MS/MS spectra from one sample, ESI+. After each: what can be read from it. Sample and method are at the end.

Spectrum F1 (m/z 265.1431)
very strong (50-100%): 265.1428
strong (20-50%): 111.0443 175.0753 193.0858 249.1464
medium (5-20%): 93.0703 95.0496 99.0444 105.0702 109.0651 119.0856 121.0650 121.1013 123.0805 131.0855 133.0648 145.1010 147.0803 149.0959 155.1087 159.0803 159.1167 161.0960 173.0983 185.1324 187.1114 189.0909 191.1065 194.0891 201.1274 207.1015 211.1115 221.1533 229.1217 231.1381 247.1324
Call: The ion is C15H21O4+. Estimated probability 1.00. Retention 2.2 min.
Peak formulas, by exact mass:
265.1428 = C15H21O4+ precursor
247.1324 = C15H19O3+ (loss of H2O)
229.1217 = C15H17O2+ (loss of 2 H2O)
221.1533 = C14H21O2+ (loss of CO2)
211.1115 = C15H15O+ (loss of 3 H2O)
207.1015 = C12H15O3+ (loss of C3H6O)
201.1274 = C14H17O+ (loss of CH2O2 + H2O)
193.0858 = C11H13O3+ (loss of C4H8O)
191.1065 = C12H15O2+ (loss of C3H6O2)
189.0909 = C12H13O2+ (loss of C3H8O2)
187.1114 = C13H15O+ (loss of C2H6O3)
185.1324 = C14H17+ (loss of CH4O4)
175.0753 = C11H11O2+ (loss of C4H10O2)
161.0960 = C11H13O+
159.1167 = C12H15+
159.0803 = C11H11O+
149.0959 = C10H13O+
147.0803 = C10H11O+
145.1010 = C11H13+
133.0648 = C9H9O+
131.0855 = C10H11+
121.0650 = C8H9O+
119.0856 = C9H11+
111.0443 = C6H7O2+
109.0651 = C7H9O+
105.0702 = C8H9+
99.0444 = C5H7O2+
95.0496 = C6H7O+
93.0703 = C7H9+

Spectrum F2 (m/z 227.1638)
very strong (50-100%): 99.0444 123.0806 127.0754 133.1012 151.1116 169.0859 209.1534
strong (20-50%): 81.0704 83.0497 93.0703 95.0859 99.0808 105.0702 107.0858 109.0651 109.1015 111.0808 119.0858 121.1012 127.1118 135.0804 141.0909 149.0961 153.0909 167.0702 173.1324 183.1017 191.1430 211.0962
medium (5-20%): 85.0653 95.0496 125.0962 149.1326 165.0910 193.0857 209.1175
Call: Ion C13H23O3+, likely [M+H]+ of C13H22O3; structure open. Estimated probability 0.99. Retention 2.2 min.
Peak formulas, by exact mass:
209.1534 = C13H21O2+ (loss of H2O)
191.1430 = C13H19O+ (loss of 2 H2O)
183.1017 = C10H15O3+ (loss of C3H8)
173.1324 = C13H17+ (loss of 3 H2O)
169.0859 = C9H13O3+ (loss of C4H10)
165.0910 = C10H13O2+ (loss of C3H10O)
153.0909 = C9H13O2+ (loss of C4H10O)
151.1116 = C10H15O+ (loss of C3H8O2)
149.1326 = C11H17+ (loss of C2H6O3)
149.0961 = C10H13O+ (loss of C3H10O2)
141.0909 = C8H13O2+ (loss of C5H10O)
133.1012 = C10H13+ (loss of C3H10O3)
127.1118 = C8H15O+
127.0754 = C7H11O2+
119.0858 = C9H11+
111.0808 = C7H11O+
109.1015 = C8H13+
109.0651 = C7H9O+
107.0858 = C8H11+
105.0702 = C8H9+
99.0808 = C6H11O+
99.0444 = C5H7O2+
95.0859 = C7H11+
95.0496 = C6H7O+
93.0703 = C7H9+
85.0653 = C5H9O+
83.0497 = C5H7O+
81.0704 = C6H9+

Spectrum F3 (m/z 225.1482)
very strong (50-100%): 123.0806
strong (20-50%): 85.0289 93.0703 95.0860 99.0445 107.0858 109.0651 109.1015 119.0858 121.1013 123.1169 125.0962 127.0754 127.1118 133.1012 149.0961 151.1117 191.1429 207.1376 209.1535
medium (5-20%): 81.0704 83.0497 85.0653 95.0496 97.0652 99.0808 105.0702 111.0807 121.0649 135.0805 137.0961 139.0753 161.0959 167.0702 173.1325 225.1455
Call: The ion is C13H21O3+. Estimated probability 1.00. Retention 2.3 min.
Peak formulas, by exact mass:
207.1376 = C13H19O2+ (loss of H2O)
167.0702 = C9H11O3+ (loss of C4H10)
161.0959 = C11H13O+ (loss of C2H8O2)
151.1117 = C10H15O+ (loss of C3H6O2)
149.0961 = C10H13O+ (loss of C3H8O2)
139.0753 = C8H11O2+ (loss of C5H10O)
137.0961 = C9H13O+ (loss of C4H8O2)
133.1012 = C10H13+ (loss of C3H8O3)
127.1118 = C8H15O+ (loss of C5H6O2)
127.0754 = C7H11O2+ (loss of C6H10O)
123.1169 = C9H15+
121.0649 = C8H9O+
119.0858 = C9H11+
111.0807 = C7H11O+
109.1015 = C8H13+
109.0651 = C7H9O+
107.0858 = C8H11+
105.0702 = C8H9+
99.0808 = C6H11O+
99.0445 = C5H7O2+
97.0652 = C6H9O+
95.0860 = C7H11+
95.0496 = C6H7O+
93.0703 = C7H9+
85.0653 = C5H9O+
85.0289 = C4H5O2+
83.0497 = C5H7O+
81.0704 = C6H9+

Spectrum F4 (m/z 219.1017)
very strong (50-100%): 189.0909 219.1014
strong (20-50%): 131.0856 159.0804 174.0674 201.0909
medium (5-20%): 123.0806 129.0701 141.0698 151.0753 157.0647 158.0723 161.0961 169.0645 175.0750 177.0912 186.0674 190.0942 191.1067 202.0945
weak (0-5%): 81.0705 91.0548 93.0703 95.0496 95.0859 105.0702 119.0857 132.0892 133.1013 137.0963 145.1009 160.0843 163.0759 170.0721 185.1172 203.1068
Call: The ion is C13H15O3+. Estimated probability 1.00. Retention 2.3 min.
Peak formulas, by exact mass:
219.1014 = C13H15O3+ precursor
201.0909 = C13H13O2+ (loss of H2O)
191.1067 = C12H15O2+ (loss of CO)
189.0909 = C12H13O2+ (loss of CH2O)
177.0912 = C11H13O2+ (loss of C2H2O)
175.0750 = C11H11O2+ (loss of C2H4O)
174.0674 = C11H10O2+•
169.0645 = C12H9O+ (loss of CH6O2)
163.0759 = C10H11O2+ (loss of C3H4O)
161.0961 = C11H13O+ (loss of C2H2O2)
159.0804 = C11H11O+ (loss of C2H4O2)
157.0647 = C11H9O+ (loss of C2H6O2)
151.0753 = C9H11O2+ (loss of C4H4O)
141.0698 = C11H9+ (loss of C2H6O3)
133.1013 = C10H13+ (loss of C3H2O3)
131.0856 = C10H11+ (loss of C3H4O3)
129.0701 = C10H9+ (loss of C3H6O3)
105.0702 = C8H9+
95.0496 = C6H7O+
81.0705 = C6H9+

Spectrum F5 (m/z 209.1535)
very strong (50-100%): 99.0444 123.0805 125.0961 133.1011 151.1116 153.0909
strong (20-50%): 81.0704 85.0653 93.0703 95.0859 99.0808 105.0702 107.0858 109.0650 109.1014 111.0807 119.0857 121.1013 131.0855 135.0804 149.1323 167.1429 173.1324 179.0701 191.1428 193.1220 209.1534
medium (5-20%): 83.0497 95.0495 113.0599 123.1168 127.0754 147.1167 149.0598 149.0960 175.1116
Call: The ion is C13H21O2+. Estimated probability 1.00. Retention 2.3 min.
Peak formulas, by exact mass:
209.1534 = C13H21O2+ precursor
193.1220 = C12H17O2+ (loss of CH4)
191.1428 = C13H19O+ (loss of H2O)
175.1116 = C12H15O+ (loss of CH6O)
173.1324 = C13H17+ (loss of 2 H2O)
167.1429 = C11H19O+ (loss of C2H2O)
153.0909 = C9H13O2+ (loss of C4H8)
151.1116 = C10H15O+ (loss of C3H6O)
149.1323 = C11H17+ (loss of C2H4O2)
149.0960 = C10H13O+ (loss of C3H8O)
147.1167 = C11H15+ (loss of C2H6O2)
133.1011 = C10H13+ (loss of C3H8O2)
131.0855 = C10H11+ (loss of C3H10O2)
127.0754 = C7H11O2+ (loss of C6H10)
123.1168 = C9H15+ (loss of C4H6O2)
119.0857 = C9H11+ (loss of C4H10O2)
113.0599 = C6H9O2+ (loss of C7H12)
111.0807 = C7H11O+ (loss of C6H10O)
109.1014 = C8H13+
109.0650 = C7H9O+
107.0858 = C8H11+
105.0702 = C8H9+
99.0808 = C6H11O+
99.0444 = C5H7O2+
95.0859 = C7H11+
95.0495 = C6H7O+
93.0703 = C7H9+
85.0653 = C5H9O+
83.0497 = C5H7O+
81.0704 = C6H9+

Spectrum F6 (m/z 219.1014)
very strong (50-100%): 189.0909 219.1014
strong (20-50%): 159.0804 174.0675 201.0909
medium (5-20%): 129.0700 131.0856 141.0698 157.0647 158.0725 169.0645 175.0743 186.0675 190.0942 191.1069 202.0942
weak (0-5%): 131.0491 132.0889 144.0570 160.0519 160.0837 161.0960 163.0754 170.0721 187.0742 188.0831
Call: The ion is C13H15O3+. May be an in-source fragment. Estimated probability 1.00. Retention 2.4 min.
Peak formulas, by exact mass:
219.1014 = C13H15O3+ precursor
201.0909 = C13H13O2+ (loss of H2O)
191.1069 = C12H15O2+ (loss of CO)
189.0909 = C12H13O2+ (loss of CH2O)
174.0675 = C11H10O2+•
169.0645 = C12H9O+ (loss of CH6O2)
159.0804 = C11H11O+ (loss of C2H4O2)
157.0647 = C11H9O+ (loss of C2H6O2)
141.0698 = C11H9+ (loss of C2H6O3)
131.0856 = C10H11+ (loss of C3H4O3)
129.0700 = C10H9+ (loss of C3H6O3)

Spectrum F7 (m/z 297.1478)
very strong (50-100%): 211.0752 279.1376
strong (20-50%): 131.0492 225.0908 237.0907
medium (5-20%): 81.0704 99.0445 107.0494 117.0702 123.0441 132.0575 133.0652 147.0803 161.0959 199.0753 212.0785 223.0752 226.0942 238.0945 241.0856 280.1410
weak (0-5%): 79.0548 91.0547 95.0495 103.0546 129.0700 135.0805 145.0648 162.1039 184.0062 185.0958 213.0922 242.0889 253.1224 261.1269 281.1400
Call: The ion is C19H21O3+. Estimated probability 1.00. Retention 2.4 min.
Peak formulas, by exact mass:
279.1376 = C19H19O2+ (loss of H2O)
241.0856 = C15H13O3+ (loss of C4H8)
237.0907 = C16H13O2+ (loss of C3H8O)
225.0908 = C15H13O2+ (loss of C4H8O)
223.0752 = C15H11O2+ (loss of C4H10O)
213.0922 = C14H13O2+ (loss of C5H8O)
211.0752 = C14H11O2+ (loss of C5H10O)
199.0753 = C13H11O2+ (loss of C6H10O)
161.0959 = C11H13O+
147.0803 = C10H11O+
145.0648 = C10H9O+
133.0652 = C9H9O+
132.0575 = C9H8O+•
131.0492 = C9H7O+
123.0441 = C7H7O2+
117.0702 = C9H9+
107.0494 = C7H7O+
99.0445 = C5H7O2+
81.0704 = C6H9+

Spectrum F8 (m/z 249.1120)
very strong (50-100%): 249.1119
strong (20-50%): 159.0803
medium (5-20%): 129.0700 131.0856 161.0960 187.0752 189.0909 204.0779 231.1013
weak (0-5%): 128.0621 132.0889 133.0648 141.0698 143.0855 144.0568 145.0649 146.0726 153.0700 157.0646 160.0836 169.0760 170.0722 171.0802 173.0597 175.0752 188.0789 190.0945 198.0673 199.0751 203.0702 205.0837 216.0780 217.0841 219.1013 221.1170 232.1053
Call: The ion is C14H17O4+. May be an in-source fragment. Estimated probability 1.00. Retention 2.4 min.
Peak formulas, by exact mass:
249.1119 = C14H17O4+ precursor
231.1013 = C14H15O3+ (loss of H2O)
221.1170 = C13H17O3+ (loss of CO)
219.1013 = C13H15O3+ (loss of CH2O)
216.0780 = C13H12O3+•
204.0779 = C12H12O3+•
203.0702 = C12H11O3+ (loss of C2H6O)
199.0751 = C13H11O2+ (loss of CH6O2)
189.0909 = C12H13O2+ (loss of C2H4O2)
187.0752 = C12H11O2+ (loss of C2H6O2)
175.0752 = C11H11O2+ (loss of C3H6O2)
173.0597 = C11H9O2+ (loss of C3H8O2)
171.0802 = C12H11O+ (loss of C2H6O3)
170.0722 = C12H10O+•
161.0960 = C11H13O+ (loss of C3H4O3)
159.0803 = C11H11O+ (loss of C3H6O3)
157.0646 = C11H9O+ (loss of C3H8O3)
153.0700 = C12H9+ (loss of C2H8O4)
145.0649 = C10H9O+
144.0568 = C10H8O+•
143.0855 = C11H11+
141.0698 = C11H9+
133.0648 = C9H9O+
131.0856 = C10H11+
129.0700 = C10H9+
128.0621 = C10H8+•

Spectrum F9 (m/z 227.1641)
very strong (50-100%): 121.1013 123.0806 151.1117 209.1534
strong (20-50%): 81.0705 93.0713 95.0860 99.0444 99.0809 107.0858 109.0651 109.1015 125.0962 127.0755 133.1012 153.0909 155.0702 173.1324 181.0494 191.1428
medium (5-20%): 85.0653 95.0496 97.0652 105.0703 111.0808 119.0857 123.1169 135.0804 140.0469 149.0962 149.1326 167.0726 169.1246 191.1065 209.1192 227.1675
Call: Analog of 7-methylidene-10-oxo-4-propan-2-ylundec-5-enoic acid (C=C(C=CC(CCC(=O)O)C(C)C)CCC(C)=O); mass difference -26.0157, -C2H2. Ion C13H23O3+, neutral C13H22O3. The formula is firmer than the structure. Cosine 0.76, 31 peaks. Retention 2.5 min.
Peak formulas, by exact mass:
209.1534 = C13H21O2+ (loss of H2O)
191.1428 = C13H19O+ (loss of 2 H2O)
173.1324 = C13H17+ (loss of 3 H2O)
153.0909 = C9H13O2+ (loss of C4H10O)
151.1117 = C10H15O+ (loss of C3H8O2)
149.1326 = C11H17+ (loss of C2H6O3)
149.0962 = C10H13O+ (loss of C3H10O2)
133.1012 = C10H13+ (loss of C3H10O3)
127.0755 = C7H11O2+
123.1169 = C9H15+
119.0857 = C9H11+
111.0808 = C7H11O+
109.1015 = C8H13+
109.0651 = C7H9O+
107.0858 = C8H11+
105.0703 = C8H9+
99.0444 = C5H7O2+
97.0652 = C6H9O+
95.0860 = C7H11+
95.0496 = C6H7O+
85.0653 = C5H9O+
81.0705 = C6H9+

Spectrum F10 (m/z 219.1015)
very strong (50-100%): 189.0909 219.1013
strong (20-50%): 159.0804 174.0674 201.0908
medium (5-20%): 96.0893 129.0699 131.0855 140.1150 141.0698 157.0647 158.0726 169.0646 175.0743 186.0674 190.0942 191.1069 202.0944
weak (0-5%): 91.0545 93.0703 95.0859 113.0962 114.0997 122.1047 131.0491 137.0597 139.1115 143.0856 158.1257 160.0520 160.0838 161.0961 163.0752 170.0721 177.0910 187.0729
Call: The ion is C13H15O3+. Estimated probability 1.00. Retention 2.5 min.
Peak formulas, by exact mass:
219.1013 = C13H15O3+ precursor
201.0908 = C13H13O2+ (loss of H2O)
191.1069 = C12H15O2+ (loss of CO)
189.0909 = C12H13O2+ (loss of CH2O)
174.0674 = C11H10O2+•
169.0646 = C12H9O+ (loss of CH6O2)
161.0961 = C11H13O+ (loss of C2H2O2)
159.0804 = C11H11O+ (loss of C2H4O2)
157.0647 = C11H9O+ (loss of C2H6O2)
141.0698 = C11H9+ (loss of C2H6O3)
131.0855 = C10H11+ (loss of C3H4O3)
129.0699 = C10H9+ (loss of C3H6O3)
95.0859 = C7H11+

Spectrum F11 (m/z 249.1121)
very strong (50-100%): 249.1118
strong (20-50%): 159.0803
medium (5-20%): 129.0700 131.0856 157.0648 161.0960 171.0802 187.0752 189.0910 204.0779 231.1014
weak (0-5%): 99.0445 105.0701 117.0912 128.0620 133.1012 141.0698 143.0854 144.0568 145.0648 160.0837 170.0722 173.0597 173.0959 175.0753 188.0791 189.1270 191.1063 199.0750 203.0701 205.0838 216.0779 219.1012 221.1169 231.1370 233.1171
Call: The ion is C14H17O4+. Estimated probability 1.00. Retention 2.5 min.
Peak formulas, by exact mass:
249.1118 = C14H17O4+ precursor
231.1014 = C14H15O3+ (loss of H2O)
221.1169 = C13H17O3+ (loss of CO)
219.1012 = C13H15O3+ (loss of CH2O)
216.0779 = C13H12O3+•
204.0779 = C12H12O3+•
203.0701 = C12H11O3+ (loss of C2H6O)
199.0750 = C13H11O2+ (loss of CH6O2)
191.1063 = C12H15O2+ (loss of C2H2O2)
189.0910 = C12H13O2+ (loss of C2H4O2)
187.0752 = C12H11O2+ (loss of C2H6O2)
175.0753 = C11H11O2+ (loss of C3H6O2)
173.0959 = C12H13O+ (loss of C2H4O3)
173.0597 = C11H9O2+ (loss of C3H8O2)
171.0802 = C12H11O+ (loss of C2H6O3)
170.0722 = C12H10O+•
161.0960 = C11H13O+ (loss of C3H4O3)
159.0803 = C11H11O+ (loss of C3H6O3)
157.0648 = C11H9O+ (loss of C3H8O3)
145.0648 = C10H9O+
143.0854 = C11H11+
141.0698 = C11H9+
133.1012 = C10H13+
131.0856 = C10H11+
129.0700 = C10H9+
128.0620 = C10H8+•
117.0912 = C6H13O2+
105.0701 = C8H9+
99.0445 = C5H7O2+

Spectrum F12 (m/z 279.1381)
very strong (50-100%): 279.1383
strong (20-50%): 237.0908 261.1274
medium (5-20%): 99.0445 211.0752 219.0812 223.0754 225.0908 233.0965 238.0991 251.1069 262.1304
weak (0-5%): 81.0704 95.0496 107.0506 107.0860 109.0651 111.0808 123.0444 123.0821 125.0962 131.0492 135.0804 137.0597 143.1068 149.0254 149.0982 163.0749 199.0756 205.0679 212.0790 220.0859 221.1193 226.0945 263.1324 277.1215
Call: The ion is C19H19O2+. Estimated probability 1.00. Retention 2.5 min.
Peak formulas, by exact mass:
279.1383 = C19H19O2+ precursor
261.1274 = C19H17O+ (loss of H2O)
251.1069 = C17H15O2+ (loss of C2H4)
238.0991 = C16H14O2+•
237.0908 = C16H13O2+ (loss of C3H6)
233.0965 = C17H13O+ (loss of C2H6O)
225.0908 = C15H13O2+ (loss of C4H6)
223.0754 = C15H11O2+ (loss of C4H8)
219.0812 = C16H11O+ (loss of C3H8O)
211.0752 = C14H11O2+ (loss of C5H8)
199.0756 = C13H11O2+ (loss of C6H8)
163.0749 = C10H11O2+
137.0597 = C8H9O2+
131.0492 = C9H7O+
123.0444 = C7H7O2+
111.0808 = C7H11O+
109.0651 = C7H9O+
107.0860 = C8H11+
99.0445 = C5H7O2+
95.0496 = C6H7O+
81.0704 = C6H9+

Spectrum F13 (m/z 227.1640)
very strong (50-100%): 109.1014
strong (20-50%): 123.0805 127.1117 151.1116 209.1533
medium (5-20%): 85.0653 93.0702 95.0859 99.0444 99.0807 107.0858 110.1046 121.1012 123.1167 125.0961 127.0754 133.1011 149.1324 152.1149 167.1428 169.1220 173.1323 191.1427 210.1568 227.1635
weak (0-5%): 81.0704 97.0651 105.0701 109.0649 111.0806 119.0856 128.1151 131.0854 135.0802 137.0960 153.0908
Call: The ion is C13H23O3+. Estimated probability 1.00. Retention 2.5 min.
Peak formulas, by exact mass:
227.1635 = C13H23O3+ precursor
209.1533 = C13H21O2+ (loss of H2O)
191.1427 = C13H19O+ (loss of 2 H2O)
173.1323 = C13H17+ (loss of 3 H2O)
169.1220 = C10H17O2+ (loss of C3H6O)
167.1428 = C11H19O+ (loss of C2H4O2)
151.1116 = C10H15O+ (loss of C3H8O2)
149.1324 = C11H17+ (loss of C2H6O3)
137.0960 = C9H13O+ (loss of C4H10O2)
133.1011 = C10H13+ (loss of C3H10O3)
127.1117 = C8H15O+
127.0754 = C7H11O2+
123.1167 = C9H15+
119.0856 = C9H11+
109.1014 = C8H13+
107.0858 = C8H11+
105.0701 = C8H9+
99.0807 = C6H11O+
99.0444 = C5H7O2+
95.0859 = C7H11+
93.0702 = C7H9+
85.0653 = C5H9O+
81.0704 = C6H9+

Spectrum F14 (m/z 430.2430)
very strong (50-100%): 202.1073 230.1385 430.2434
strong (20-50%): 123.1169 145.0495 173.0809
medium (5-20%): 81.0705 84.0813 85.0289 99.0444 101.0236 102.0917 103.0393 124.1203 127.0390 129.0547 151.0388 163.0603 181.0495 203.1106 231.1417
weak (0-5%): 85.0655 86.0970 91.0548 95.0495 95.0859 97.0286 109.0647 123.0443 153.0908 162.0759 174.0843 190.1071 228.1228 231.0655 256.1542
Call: Ion C21H36NO8+, likely [M+H]+ of C21H35NO8; structure open. Estimated probability 0.90. Retention 2.6 min.
Structure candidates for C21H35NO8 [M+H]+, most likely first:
CCOC(=O)CCC(=O)OCCN1C(C)(C)CC(OC(=O)CCC(=O)O)CC1(C)C (in silico), p=0.20
not listed, p=0.80
Peak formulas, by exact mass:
430.2434 = C21H36NO8+ precursor
230.1385 = C11H20NO4+
202.1073 = C9H16NO4+
190.1071 = C8H16NO4+
181.0495 = C9H9O4+
173.0809 = C8H13O4+
163.0603 = C6H11O5+
151.0388 = C8H7O3+
145.0495 = C6H9O4+
129.0547 = C6H9O3+
127.0390 = C6H7O3+
123.1169 = C9H15+
103.0393 = C4H7O3+
102.0917 = C5H12NO+
101.0236 = C4H5O3+
99.0444 = C5H7O2+
91.0548 = C7H7+
85.0289 = C4H5O2+
84.0813 = C5H10N+
81.0705 = C6H9+

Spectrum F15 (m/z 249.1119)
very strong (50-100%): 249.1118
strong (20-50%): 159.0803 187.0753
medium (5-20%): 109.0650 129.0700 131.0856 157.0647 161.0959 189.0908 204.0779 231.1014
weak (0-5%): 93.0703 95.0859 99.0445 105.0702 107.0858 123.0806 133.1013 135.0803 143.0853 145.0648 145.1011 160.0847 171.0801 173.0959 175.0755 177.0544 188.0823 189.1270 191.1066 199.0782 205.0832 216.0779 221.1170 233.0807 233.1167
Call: The ion is C14H17O4+. Estimated probability 1.00. Retention 2.6 min.
Peak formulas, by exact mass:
249.1118 = C14H17O4+ precursor
233.0807 = C13H13O4+ (loss of CH4)
231.1014 = C14H15O3+ (loss of H2O)
221.1170 = C13H17O3+ (loss of CO)
216.0779 = C13H12O3+•
204.0779 = C12H12O3+•
191.1066 = C12H15O2+ (loss of C2H2O2)
189.0908 = C12H13O2+ (loss of C2H4O2)
187.0753 = C12H11O2+ (loss of C2H6O2)
177.0544 = C10H9O3+ (loss of C4H8O)
175.0755 = C11H11O2+ (loss of C3H6O2)
173.0959 = C12H13O+ (loss of C2H4O3)
171.0801 = C12H11O+ (loss of C2H6O3)
161.0959 = C11H13O+ (loss of C3H4O3)
159.0803 = C11H11O+ (loss of C3H6O3)
157.0647 = C11H9O+ (loss of C3H8O3)
145.1011 = C11H13+
145.0648 = C10H9O+
143.0853 = C11H11+
133.1013 = C10H13+
131.0856 = C10H11+
129.0700 = C10H9+
109.0650 = C7H9O+
107.0858 = C8H11+
105.0702 = C8H9+
99.0445 = C5H7O2+
95.0859 = C7H11+
93.0703 = C7H9+

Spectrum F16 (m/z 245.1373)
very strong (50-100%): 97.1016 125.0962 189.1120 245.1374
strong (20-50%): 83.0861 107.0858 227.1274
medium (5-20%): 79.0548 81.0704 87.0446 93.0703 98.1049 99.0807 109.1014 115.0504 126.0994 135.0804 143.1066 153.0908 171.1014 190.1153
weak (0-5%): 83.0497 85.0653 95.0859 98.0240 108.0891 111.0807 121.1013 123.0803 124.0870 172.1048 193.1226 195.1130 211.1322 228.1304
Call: The ion is C12H21O5+. Estimated probability 0.99. Retention 2.6 min.
Peak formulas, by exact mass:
245.1374 = C12H21O5+ precursor
227.1274 = C12H19O4+ (loss of H2O)
189.1120 = C9H17O4+ (loss of C3H4O)
171.1014 = C9H15O3+ (loss of C3H6O2)
153.0908 = C9H13O2+ (loss of C3H8O3)
143.1066 = C8H15O2+
109.1014 = C8H13+
107.0858 = C8H11+
99.0807 = C6H11O+
97.1016 = C7H13+
93.0703 = C7H9+
87.0446 = C4H7O2+
83.0861 = C6H11+
81.0704 = C6H9+
79.0548 = C6H7+

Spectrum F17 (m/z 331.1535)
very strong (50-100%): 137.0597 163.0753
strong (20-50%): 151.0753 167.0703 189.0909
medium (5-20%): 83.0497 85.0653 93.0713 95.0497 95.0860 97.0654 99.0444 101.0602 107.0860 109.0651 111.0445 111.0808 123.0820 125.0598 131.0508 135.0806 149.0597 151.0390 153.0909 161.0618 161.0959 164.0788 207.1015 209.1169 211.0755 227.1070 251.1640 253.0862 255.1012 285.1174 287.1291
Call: Ion C19H23O5+, likely [M+H]+ of C19H22O5; structure open. Estimated probability 0.94. Retention 2.6 min.
Peak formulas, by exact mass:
287.1291 = C17H19O4+ (loss of C2H4O)
255.1012 = C16H15O3+ (loss of C3H8O2)
253.0862 = C16H13O3+ (loss of C3H10O2)
227.1070 = C15H15O2+
211.0755 = C14H11O2+
209.1169 = C12H17O3+
207.1015 = C12H15O3+
189.0909 = C12H13O2+
167.0703 = C9H11O3+
163.0753 = C10H11O2+
161.0959 = C11H13O+
153.0909 = C9H13O2+
151.0753 = C9H11O2+
151.0390 = C8H7O3+
149.0597 = C9H9O2+
137.0597 = C8H9O2+
125.0598 = C7H9O2+
111.0808 = C7H11O+
111.0445 = C6H7O2+
109.0651 = C7H9O+
107.0860 = C8H11+
101.0602 = C5H9O2+
99.0444 = C5H7O2+
97.0654 = C6H9O+
95.0860 = C7H11+
95.0497 = C6H7O+
85.0653 = C5H9O+
83.0497 = C5H7O+

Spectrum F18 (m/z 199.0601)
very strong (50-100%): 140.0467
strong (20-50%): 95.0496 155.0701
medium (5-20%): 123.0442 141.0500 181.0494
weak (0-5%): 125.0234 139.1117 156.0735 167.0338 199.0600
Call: Level 2: Syringic acid | C9H10O5 | [M+H]+ | COc1cc(C(=O)O)cc(OC)c1O. Retention 2.6 min.
Peak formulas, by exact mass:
199.0600 = C9H11O5+ precursor
181.0494 = C9H9O4+ (loss of H2O)
167.0338 = C8H7O4+ (loss of CH4O)
155.0701 = C8H11O3+ (loss of CO2)
140.0467 = C7H8O3+•
125.0234 = C6H5O3+ (loss of C3H6O2)
123.0442 = C7H7O2+ (loss of C2H4O3)
95.0496 = C6H7O+

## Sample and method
Organism or sample type: Homo sapiens
Mass spectrometer: Q Exactive
Study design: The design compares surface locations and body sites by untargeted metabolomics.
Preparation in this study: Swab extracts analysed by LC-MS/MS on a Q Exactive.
This injection: area: right; material: skin swab
Title: MS Human habitat Group 3
Keywords: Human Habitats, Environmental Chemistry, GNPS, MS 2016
